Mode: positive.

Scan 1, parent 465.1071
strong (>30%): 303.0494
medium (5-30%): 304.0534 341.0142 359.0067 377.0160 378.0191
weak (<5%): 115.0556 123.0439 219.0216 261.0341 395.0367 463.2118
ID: Ion formula C21H21O12+; adduct and structure open. Retention 97 s.
Peak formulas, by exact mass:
- 341.0142 C13H9O11+
- 303.0494 C15H11O7+

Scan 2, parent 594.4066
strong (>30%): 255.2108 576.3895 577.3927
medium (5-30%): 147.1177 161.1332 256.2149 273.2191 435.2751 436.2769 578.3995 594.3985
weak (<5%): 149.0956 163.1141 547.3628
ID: C33H56NO8+; most likely C33H55NO8 as [M+H]+. No structure assigned. Class: Steroids and steroid derivatives. Retention 121 s.
Candidates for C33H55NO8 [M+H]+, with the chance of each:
- 0.18 CC1CNC2(OC3CC4C5CCC6CC(OC7OC(CO)C(O)C(O)C7O)CCC6(C)C5CCC4(C)C3C2C)C(O)C1 (in silico)
- 0.82 not listed
Peak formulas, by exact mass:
- 594.3985 C33H56NO8+ (precursor)
- 576.3895 C33H54NO7+ (loss of H2O)
- 435.2751 C25H39O6+
- 255.2108 C19H27+
- 161.1332 C12H17+
- 149.0956 C10H13O+
- 147.1177 C11H15+

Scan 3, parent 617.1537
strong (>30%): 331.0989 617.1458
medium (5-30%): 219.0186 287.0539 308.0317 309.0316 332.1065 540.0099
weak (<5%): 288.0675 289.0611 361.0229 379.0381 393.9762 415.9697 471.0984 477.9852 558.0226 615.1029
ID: [M+Na]+ of C27H30O15: kaempferol-3-O-rutinoside, CC1OC(OCC2OC(Oc3c(-c4ccc(O)cc4)oc4cc(O)cc(O)c4c3=O)C(O)C(O)C2O)C(O)C(O)C1O, or an isomer much like it. Retention 127 s.
Candidates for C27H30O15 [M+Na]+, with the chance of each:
- 0.43 kaempferol-3-O-rutinoside, CC1OC(OCC2OC(Oc3c(-c4ccc(O)cc4)oc4cc(O)cc(O)c4c3=O)C(O)C(O)C2O)C(O)C(O)C1O
- 0.04 Kaempferol-7-O-neohesperidoside, CC1OC(OC2C(Oc3c(-c4ccc(O)cc4)oc4cc(O)cc(O)c4c3=O)OC(CO)C(O)C2O)C(O)C(O)C1O
- 0.04 CC1OC(OCC2OC(Oc3c(-c4ccc(O)c(O)c4)oc4cccc(O)c4c3=O)C(O)C(O)C2O)C(O)C(O)C1O
- 0.49 not listed
Peak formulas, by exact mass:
- 617.1458 C27H30NaO15+ (precursor)
- 361.0229 C7H14NaO15+
- 331.0989 C12H20NaO9+

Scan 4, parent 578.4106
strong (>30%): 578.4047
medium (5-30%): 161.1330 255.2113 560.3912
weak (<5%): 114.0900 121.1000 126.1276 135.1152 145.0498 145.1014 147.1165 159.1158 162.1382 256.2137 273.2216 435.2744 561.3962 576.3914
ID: Ion formula C33H56NO7+; adduct and structure open. Retention 158 s.
Peak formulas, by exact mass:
- 578.4047 C33H56NO7+ (precursor)
- 435.2744 C25H39O6+
- 273.2216 C19H29O+
- 255.2113 C19H27+
- 161.1330 C12H17+
- 147.1165 C11H15+
- 145.1014 C11H13+
- 145.0498 C6H9O4+
- 126.1276 C8H16N+

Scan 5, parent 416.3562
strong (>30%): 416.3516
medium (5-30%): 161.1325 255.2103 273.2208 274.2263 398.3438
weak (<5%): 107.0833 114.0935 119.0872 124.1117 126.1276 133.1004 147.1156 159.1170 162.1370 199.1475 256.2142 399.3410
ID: Ion formula C27H46NO2+; adduct and structure open. Class: Steroids and steroid derivatives. Retention 158 s.
Peak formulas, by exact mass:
- 416.3516 C27H46NO2+ (precursor)
- 273.2208 C19H29O+
- 255.2103 C19H27+
- 199.1475 C15H19+
- 161.1325 C12H17+
- 159.1170 C12H15+
- 133.1004 C10H13+
- 126.1276 C8H16N+
- 124.1117 C8H14N+

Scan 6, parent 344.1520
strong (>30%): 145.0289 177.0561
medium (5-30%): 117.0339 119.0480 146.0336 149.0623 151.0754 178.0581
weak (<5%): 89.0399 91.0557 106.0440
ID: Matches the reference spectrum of n-feruloyl-3-methoxytyramine. Formula C19H21NO5, ion [M+H]+, structure COc1cc(C=CC(O)=NCCc2ccc(O)c(OC)c2)ccc1O. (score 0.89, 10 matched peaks). Retention 203 s.
Peak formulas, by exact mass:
- 151.0754 C9H11O2+
- 145.0289 C9H5O2+
- 117.0339 C8H5O+

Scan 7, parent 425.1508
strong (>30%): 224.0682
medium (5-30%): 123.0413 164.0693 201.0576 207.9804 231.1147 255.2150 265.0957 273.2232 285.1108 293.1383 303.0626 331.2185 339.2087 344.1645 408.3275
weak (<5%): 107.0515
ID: CNC(=O)Oc1cccc2ccccc12; C12H11NO2, [2M+Na]+. No standard was run. This ion alone may not settle the call. Retention 263 s.
Peak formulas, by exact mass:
- 344.1645 C23H22NO2+ (loss of CNNaO2)
- 303.0626 C17H12NaO4+
- 224.0682 C12H11NNaO2+
- 123.0413 C5H8NaO2+

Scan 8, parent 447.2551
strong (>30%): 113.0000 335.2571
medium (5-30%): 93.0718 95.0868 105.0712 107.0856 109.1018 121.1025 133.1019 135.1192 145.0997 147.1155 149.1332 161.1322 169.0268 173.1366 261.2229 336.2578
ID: C22H40O7P+; most likely C22H39O7P as [M+H]+. No structure assigned. Retention 436 s.
Candidates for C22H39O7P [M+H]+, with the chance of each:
- 0.11 CCC=CCC=CCC=CCCCCCCCC(=O)OCC(O)COP(=O)(O)OC (in silico)
- 0.04 CCC=CCC=CCC=CCCCCCCCC(=O)OC(CO)COP(=O)(O)OC (in silico)
- 0.85 not listed
Peak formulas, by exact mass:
- 335.2571 C21H35O3+
- 169.0268 C4H10O5P+
- 161.1322 C12H17+
- 149.1332 C11H17+
- 133.1019 C10H13+
- 113.0000 CH6O4P+
- 109.1018 C8H13+
- 107.0856 C8H11+

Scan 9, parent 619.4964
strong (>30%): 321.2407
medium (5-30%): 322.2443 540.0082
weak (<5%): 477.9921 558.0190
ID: Ion formula C36H68NaO6+; adduct and structure open. Retention 564 s.
Peak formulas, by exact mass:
- 321.2407 C18H34NaO3+

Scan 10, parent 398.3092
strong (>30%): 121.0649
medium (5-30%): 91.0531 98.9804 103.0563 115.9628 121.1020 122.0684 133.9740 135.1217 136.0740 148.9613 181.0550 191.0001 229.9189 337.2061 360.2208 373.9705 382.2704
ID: Ion formula C26H40NO2+; adduct and structure open. Retention 587 s.
Peak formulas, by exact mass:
- 121.1020 C9H13+
- 121.0649 C8H9O+

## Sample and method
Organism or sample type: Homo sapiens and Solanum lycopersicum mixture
Mass spectrometer: maXis
Study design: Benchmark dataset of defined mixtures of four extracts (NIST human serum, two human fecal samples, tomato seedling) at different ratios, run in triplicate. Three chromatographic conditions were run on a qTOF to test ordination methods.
Serum percent: 0
Extract: 70/30 methanol/water, SPE Oasis HLB
Material: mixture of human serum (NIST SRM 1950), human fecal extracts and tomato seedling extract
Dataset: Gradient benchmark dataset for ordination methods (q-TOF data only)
